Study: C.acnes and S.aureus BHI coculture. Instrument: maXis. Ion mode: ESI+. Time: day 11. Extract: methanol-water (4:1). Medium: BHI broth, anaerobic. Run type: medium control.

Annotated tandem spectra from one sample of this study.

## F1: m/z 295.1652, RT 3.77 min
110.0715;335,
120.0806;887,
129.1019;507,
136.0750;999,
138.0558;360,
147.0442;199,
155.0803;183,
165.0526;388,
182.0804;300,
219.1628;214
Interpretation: C15H23N2O4+; most likely C15H22N2O4 as [M+H]+. No structure assigned. (p = 0.95).
Peak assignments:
- 182.0804 = C9H12NO3+
- 155.0803 = C7H11N2O2+
- 147.0442 = C9H7O2+
- 136.0750 = C8H10NO+
- 129.1019 = C6H13N2O+
- 120.0806 = C8H10N+
Chance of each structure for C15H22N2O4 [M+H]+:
- 14% 2-(5-aminohexanoylamino)-3-(4-hydroxyphenyl)propanoic acid, CC(N)CCCC(=O)NC(Cc1ccc(O)cc1)C(=O)O
- 13% 2-(6-aminohexanoylamino)-3-(4-hydroxyphenyl)propanoic acid, NCCCCCC(=O)NC(Cc1ccc(O)cc1)C(=O)O
- 5% H-Leu-Tyr-OH, CC(C)CC(N)C(=O)NC(Cc1ccc(O)cc1)C(=O)O
- 68% something else

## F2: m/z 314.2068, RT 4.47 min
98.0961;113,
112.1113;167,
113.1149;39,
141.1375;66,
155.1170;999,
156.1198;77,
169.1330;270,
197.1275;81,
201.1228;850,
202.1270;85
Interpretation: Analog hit: a known compound | CC(CC(N)=O)NCC(=O)NC(C(=O)O)C(C)C | [M+H]+ | delta +54.0470 | +C4H6. That gives C15H27N3O4 ([M+H]+). The link is tentative.
Peak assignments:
- 201.1228 = C9H17N2O3+
- 169.1330 = C9H17N2O+
- 155.1170 = C8H15N2O+
- 98.0961 = C6H12N+

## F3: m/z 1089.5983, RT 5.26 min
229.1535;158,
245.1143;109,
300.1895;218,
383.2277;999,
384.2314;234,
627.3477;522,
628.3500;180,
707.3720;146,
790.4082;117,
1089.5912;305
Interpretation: C55H81N10O13+; most likely C55H80N10O13 as [M+H]+. No structure assigned. (p = 0.91).
Peak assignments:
- 1089.5912 = precursor
- 300.1895 = C14H26N3O4+
- 245.1143 = C11H13N6O+
- 229.1535 = C11H21N2O3+
Chance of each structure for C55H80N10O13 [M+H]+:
- 50% CCC(C)C(NC(=O)C1CCCN1C(=O)CNC(=O)C1CCCN1C(=O)C(Cc1ccccc1)NC(=O)C1CCCN1C(=O)C(Cc1ccc(O)cc1)NC(=O)C(NC(=O)C(CC(C)C)NC(=O)C(N)CO)C(C)C)C(=O)O
- 50% something else

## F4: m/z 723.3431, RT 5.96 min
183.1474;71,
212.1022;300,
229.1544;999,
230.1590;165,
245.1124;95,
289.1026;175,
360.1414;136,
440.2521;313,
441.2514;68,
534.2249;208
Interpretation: C39H44FN8O5+ fits the precursor and fragments; [M+H]+ of C39H43FN8O5. Structure not assigned.
Peak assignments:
- 289.1026 = C12H13N6O3+
- 229.1544 = C11H21N2O3+
